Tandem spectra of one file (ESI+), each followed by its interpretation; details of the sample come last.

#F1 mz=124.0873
81.0452 : 8 [C4H5N2+]
83.0608 : 108 [C4H7N2+]
84.0449 : 18
84.0560 : 13 [C3H6N3+]
94.0655 : 13
107.0607 : 33 [C6H7N2+]
122.0714 : 10
122.0965 : 60
124.0870 : 999 [precursor]
ID: Composition C6H10N3+; not identified further. Class: Diazines. Estimated probability 0.99. RT 329 s.

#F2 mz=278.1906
57.0706 : 43 [C4H9+]
58.0659 : 44 [C3H8N+]
84.0812 : 125 [C5H10N+]
84.9601 : 186
90.9770 : 122
91.0546 : 496 [C7H7+]
105.0701 : 358 [C8H9+]
117.0699 : 323 [C9H9+]
129.0699 : 51 [C10H9+]
149.0232 : 121
155.0853 : 87 [C12H11+]
178.0775 : 58 [C14H10+•]
179.0858 : 56 [C14H11+]
191.0854 : 205 [C15H11+]
203.0859 : 55
204.0924 : 44
205.1009 : 104 [C16H13+]
212.9462 : 77
218.1086 : 109 [C17H14+•]
233.1321 : 300 [C18H17+]
234.1364 : 45
278.1897 : 999 [precursor]
ID: Composition C20H24N+; not identified further. Class: Dibenzocycloheptenes. Estimated probability 1.00. RT 342 s.

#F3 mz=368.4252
57.0706 : 48 [C4H9+]
58.0659 : 23 [C3H8N+]
60.0815 : 226 [C3H10N+]
71.0861 : 24 [C5H11+]
85.1016 : 11 [C6H13+]
116.0528 : 7
368.4243 : 999 [precursor]
ID: Composition C25H54N+; not identified further. Class: Organonitrogen compounds. Estimated probability 0.99. RT 337 s.

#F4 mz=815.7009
60.0815 : 52 [C3H10N+]
70.0657 : 79 [C4H8N+]
84.0813 : 47 [C5H10N+]
86.0969 : 299 [C5H12N+]
98.9845 : 33
124.9999 : 194 [C2H6O4P+]
184.0733 : 999 [C5H15NO4P+]
185.0769 : 66
ID: Fragments are those of a sphingomyelin. Mass fits SM 42:1;O2, C47H95N2O6P, as [M+H]+. Only the total of carbons and double bonds is known. RT 347 s.

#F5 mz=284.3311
57.0705 : 89 [C4H9+]
58.0657 : 54 [C3H8N+]
60.0815 : 194 [C3H10N+]
62.9823 : 20
64.9780 : 14
69.0703 : 15 [C5H9+]
71.0861 : 45 [C5H11+]
72.0811 : 17 [C4H10N+]
80.9482 : 123
81.0702 : 13
83.0858 : 9 [C6H11+]
90.9769 : 42
95.0858 : 11
109.1015 : 11
136.0612 : 9
147.0027 : 9
149.0184 : 20
152.0566 : 95
162.1025 : 9
216.9227 : 11
240.2315 : 20
284.3304 : 999 [precursor]
ID: Composition C19H42N+; not identified further. Class: Organonitrogen compounds. Estimated probability 0.99. RT 337 s.

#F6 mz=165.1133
59.0610 : 139 [C2H7N2+]
66.0344 : 70 [C4H4N+]
69.0453 : 54 [C3H5N2+]
81.9543 : 64
83.0608 : 636 [C4H7N2+]
107.0608 : 135 [C6H7N2+]
120.0808 : 49
121.0760 : 54 [C7H9N2+]
123.0790 : 50
123.0919 : 127 [C7H11N2+]
124.0870 : 999 [C6H10N3+]
125.0710 : 107
125.0821 : 340 [C5H9N4+]
125.1074 : 62 [C7H13N2+]
136.1122 : 68
140.9908 : 405
141.9860 : 179
147.0916 : 128
148.0866 : 431 [C8H10N3+]
149.0821 : 75 [C7H9N4+]
163.0973 : 137
165.1133 : 509 [precursor]
ID: Composition C8H13N4+; not identified further. Estimated probability 1.00. RT 333 s.

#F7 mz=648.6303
55.0549 : 37
56.0501 : 43 [C3H6N+]
67.0548 : 62 [C5H7+]
69.0703 : 47 [C5H9+]
79.0546 : 50 [C6H7+]
81.0703 : 64 [C6H9+]
82.0656 : 210 [C5H8N+]
93.0702 : 34
95.0859 : 39
96.0810 : 42 [C6H10N+]
252.2679 : 71
262.2531 : 47 [C18H32N+]
264.2679 : 999
265.2710 : 150
282.2783 : 94
630.6188 : 62 [C42H80NO2+]
631.6157 : 41
ID: [M+H]+ of Cer 18:1;O2/24:1, C42H81NO3 (rule-based lipid annotation). RT 330 s.

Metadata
Instrument: Q Exactive Plus
Preparation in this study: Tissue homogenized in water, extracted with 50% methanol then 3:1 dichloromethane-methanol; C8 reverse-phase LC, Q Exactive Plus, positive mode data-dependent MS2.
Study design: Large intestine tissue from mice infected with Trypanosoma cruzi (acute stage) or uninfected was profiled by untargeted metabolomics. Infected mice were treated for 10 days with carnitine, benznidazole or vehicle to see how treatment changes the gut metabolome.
Sample: method: C8 reverse phase, positive mode ddMS2, Q Exactive Plus; run type: standard
Title: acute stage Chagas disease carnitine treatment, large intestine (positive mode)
